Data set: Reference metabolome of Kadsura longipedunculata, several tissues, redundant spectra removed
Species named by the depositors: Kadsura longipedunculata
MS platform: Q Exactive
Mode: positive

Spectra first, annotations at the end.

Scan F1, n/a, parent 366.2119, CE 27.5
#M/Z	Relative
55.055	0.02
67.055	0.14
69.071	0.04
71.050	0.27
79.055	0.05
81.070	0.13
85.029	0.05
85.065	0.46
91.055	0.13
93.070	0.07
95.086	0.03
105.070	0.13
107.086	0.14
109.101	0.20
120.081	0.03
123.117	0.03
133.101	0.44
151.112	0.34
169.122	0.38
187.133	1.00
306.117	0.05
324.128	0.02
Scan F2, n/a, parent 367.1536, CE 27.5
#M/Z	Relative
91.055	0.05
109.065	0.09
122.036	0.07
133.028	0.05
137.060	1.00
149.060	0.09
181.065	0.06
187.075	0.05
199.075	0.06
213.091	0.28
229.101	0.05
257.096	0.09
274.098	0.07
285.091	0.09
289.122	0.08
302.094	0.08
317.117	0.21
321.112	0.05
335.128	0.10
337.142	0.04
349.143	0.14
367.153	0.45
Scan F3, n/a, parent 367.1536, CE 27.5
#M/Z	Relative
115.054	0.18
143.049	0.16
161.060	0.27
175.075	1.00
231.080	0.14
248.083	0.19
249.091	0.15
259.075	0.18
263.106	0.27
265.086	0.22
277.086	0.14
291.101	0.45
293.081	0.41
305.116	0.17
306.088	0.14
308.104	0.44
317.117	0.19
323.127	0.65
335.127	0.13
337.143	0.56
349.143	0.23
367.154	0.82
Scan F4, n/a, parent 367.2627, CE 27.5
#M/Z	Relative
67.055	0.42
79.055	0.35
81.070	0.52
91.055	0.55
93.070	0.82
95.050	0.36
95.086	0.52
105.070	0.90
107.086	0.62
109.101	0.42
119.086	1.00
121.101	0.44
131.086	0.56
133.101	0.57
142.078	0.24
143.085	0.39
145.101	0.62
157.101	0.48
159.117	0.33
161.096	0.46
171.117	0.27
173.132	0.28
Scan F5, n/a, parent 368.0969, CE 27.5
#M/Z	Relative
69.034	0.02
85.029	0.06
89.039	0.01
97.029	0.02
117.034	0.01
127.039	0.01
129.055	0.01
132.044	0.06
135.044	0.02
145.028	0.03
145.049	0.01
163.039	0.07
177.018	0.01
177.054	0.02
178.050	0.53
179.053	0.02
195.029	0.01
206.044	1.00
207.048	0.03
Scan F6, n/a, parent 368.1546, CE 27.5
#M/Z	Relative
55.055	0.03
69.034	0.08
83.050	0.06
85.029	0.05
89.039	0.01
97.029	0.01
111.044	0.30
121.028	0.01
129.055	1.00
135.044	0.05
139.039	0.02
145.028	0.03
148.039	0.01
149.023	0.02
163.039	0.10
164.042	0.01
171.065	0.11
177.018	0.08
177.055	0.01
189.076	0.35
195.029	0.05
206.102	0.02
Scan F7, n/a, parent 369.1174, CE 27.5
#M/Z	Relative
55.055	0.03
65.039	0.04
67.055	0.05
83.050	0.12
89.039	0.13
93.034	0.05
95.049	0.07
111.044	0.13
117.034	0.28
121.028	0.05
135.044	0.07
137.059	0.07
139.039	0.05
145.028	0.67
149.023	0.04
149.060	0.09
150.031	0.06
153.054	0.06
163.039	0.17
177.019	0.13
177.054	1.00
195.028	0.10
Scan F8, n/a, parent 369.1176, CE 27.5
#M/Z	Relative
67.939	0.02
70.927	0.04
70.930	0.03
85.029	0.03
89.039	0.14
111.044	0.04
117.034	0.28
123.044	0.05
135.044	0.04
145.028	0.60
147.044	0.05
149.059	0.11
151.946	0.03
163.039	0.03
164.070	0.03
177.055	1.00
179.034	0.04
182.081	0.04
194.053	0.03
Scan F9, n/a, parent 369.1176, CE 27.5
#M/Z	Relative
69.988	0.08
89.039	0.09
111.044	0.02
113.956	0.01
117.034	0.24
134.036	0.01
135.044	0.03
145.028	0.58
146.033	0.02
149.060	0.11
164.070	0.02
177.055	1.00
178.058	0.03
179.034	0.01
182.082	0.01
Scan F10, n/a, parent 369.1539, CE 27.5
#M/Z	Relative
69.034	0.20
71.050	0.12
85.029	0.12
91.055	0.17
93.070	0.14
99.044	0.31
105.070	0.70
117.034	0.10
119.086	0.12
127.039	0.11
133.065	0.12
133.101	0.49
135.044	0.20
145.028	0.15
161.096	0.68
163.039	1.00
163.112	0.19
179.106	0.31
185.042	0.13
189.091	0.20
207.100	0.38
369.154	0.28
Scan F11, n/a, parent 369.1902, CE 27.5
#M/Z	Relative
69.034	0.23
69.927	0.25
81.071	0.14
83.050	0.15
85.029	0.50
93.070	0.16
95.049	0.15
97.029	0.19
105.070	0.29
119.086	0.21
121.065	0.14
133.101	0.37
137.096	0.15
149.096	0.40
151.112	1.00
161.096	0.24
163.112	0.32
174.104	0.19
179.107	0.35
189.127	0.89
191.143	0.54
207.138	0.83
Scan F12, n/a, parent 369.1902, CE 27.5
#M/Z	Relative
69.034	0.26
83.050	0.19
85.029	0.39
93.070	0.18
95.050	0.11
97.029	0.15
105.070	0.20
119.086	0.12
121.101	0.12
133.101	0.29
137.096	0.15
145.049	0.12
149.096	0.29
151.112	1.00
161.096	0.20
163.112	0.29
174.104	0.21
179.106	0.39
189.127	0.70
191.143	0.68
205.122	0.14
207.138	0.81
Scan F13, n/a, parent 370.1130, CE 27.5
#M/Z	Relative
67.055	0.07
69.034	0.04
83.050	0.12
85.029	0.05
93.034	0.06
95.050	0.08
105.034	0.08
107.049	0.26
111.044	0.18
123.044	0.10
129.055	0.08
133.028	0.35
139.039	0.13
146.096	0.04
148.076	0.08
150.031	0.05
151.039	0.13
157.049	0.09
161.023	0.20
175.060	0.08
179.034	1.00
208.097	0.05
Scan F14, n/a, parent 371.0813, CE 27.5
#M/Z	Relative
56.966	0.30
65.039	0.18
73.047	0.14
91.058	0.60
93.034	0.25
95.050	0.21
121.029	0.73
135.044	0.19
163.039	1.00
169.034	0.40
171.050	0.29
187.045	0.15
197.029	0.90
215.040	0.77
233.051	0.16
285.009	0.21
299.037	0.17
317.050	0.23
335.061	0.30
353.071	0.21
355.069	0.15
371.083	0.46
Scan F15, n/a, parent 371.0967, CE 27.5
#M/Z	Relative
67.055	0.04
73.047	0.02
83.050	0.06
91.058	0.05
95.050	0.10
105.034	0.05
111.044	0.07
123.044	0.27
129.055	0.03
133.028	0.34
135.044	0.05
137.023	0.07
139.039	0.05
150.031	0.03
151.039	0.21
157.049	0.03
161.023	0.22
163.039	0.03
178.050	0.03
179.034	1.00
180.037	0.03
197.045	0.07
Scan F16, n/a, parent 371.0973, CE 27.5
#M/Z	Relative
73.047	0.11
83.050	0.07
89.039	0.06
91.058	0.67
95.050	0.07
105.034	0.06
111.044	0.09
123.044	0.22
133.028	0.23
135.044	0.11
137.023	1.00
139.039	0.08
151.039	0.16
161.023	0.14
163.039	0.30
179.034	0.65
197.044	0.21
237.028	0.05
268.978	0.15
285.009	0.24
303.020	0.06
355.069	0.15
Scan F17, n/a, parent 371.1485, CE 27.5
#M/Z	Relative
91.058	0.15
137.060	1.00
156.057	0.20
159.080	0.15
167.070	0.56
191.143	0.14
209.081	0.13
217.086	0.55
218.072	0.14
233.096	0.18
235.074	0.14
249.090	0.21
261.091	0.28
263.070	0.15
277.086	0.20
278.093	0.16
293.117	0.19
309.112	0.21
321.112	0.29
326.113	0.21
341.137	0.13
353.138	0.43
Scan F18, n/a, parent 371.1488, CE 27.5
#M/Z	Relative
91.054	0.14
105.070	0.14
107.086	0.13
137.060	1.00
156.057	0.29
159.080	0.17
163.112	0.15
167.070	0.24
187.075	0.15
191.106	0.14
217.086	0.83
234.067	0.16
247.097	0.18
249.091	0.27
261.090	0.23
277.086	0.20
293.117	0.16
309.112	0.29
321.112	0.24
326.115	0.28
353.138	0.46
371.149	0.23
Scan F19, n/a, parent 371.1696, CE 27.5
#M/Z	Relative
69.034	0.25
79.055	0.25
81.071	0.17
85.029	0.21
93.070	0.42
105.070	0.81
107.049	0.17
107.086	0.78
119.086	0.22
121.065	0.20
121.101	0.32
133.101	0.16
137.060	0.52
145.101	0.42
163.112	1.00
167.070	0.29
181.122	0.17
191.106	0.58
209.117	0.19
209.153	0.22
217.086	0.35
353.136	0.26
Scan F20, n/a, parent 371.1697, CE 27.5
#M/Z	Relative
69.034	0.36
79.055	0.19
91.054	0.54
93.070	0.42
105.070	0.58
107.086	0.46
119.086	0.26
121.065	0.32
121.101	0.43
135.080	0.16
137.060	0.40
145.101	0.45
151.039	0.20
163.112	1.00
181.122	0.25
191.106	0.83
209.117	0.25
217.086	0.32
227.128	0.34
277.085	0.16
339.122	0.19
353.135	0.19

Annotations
F1 (366.2119): Likely formula C16H28O8 ([M+NH4]+, ion C16H32NO8+).
F2 (367.1536): Fragments: 317.117 C21H17O3+, 213.091 C14H13O2+, 137.060 C8H9O2+. Ion formula C22H23O5+; adduct and structure open.
F3 (367.1536): Main product ions: 337.143 C21H21O4+, 323.127 C20H19O4+, 175.075 C11H11O2+. Ion formula C22H23O5+; adduct and structure open.
F4 (367.2627): Ion formula C25H35O2+; adduct and structure open.
F5 (368.0969): Ion formula C16H18NO9+; adduct and structure open.
F6 (368.1546): Likely formula C14H22O10 ([M+NH4]+, ion C14H26NO10+).
F7 (369.1174): Level 3: C17H20O9 | [M+H]+ | 3-O-Feruloylquinic acid or isomer | COc1cc(C=CC(=O)OC2CC(O)(C(=O)O)CC(O)C2O)ccc1O Could also be 4-Feruloylquinic acid (COc1cc(C=CC(=O)OC2C(O)CC(O)(C(=O)O)CC2O)ccc1O).
F8 (369.1176): [M+H]+ of 4-Feruloylquinic acid (C17H20O9); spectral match. O(C(=O)C=Cc1ccc(O)c(OC)c1)C1C(O)CC(O)(C(=O)O)CC1O Ambiguous: 3-O-Feruloylquinic acid (COc1cc(C=CC(=O)OC2CC(O)(C(=O)O)CC(O)C2O)ccc1O) fits too.
F9 (369.1176): [M+H]+ of 4-Feruloylquinic acid (C17H20O9); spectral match. COc1cc(C=CC(=O)OC2C(O)CC(O)(C(=O)O)CC2O)ccc1O Could also be 3-O-Feruloylquinic acid (COc1cc(C=CC(=O)OC2CC(O)(C(=O)O)CC(O)C2O)ccc1O).
F10 (369.1539): Ion formula C18H25O8+; adduct and structure open.
F11 (369.1902): Assigned ions: 207.138 C13H19O2+, 191.143 C13H19O+, 189.127 C13H17O+, 151.112 C10H15O+, 149.096 C10H13O+, 85.029 C4H5O2+. Ion formula C19H29O7+; adduct and structure open.
F12 (369.1902): Ion formula C19H29O7+; adduct and structure open.
F13 (370.1130): Ion formula C16H20NO9+; adduct and structure open.
F14 (371.0813): The ion is best explained as C12H19O13+.
F15 (371.0967): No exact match. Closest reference: Chlorogenic Acid, O=C(C=Cc1ccc(O)c(O)c1)OC1CC(O)(C(=O)O)CC(O)C1O ([M+H]+ 355.1024), shifted by +15.9949 (+O). Likely C16H18O10, observed as [M+H]+. Probably an extra oxygen (hydroxylated or oxidized form); the site is not known. Treat the relationship as a lead only.
F16 (371.0973): Likely formula C16H18O10 ([M+H]+, ion C16H19O10+).
F17 (371.1485): Ion formula C21H23O6+; adduct and structure open.
F18 (371.1488): Ion formula C21H23O6+; adduct and structure open.
F19 (371.1696): Ion formula C18H27O8+; adduct and structure open.
F20 (371.1697): Fragment formulas: 191.106 C12H15O2+, 163.112 C11H15O+, 105.070 C8H9+. Ion formula C18H27O8+; adduct and structure open.
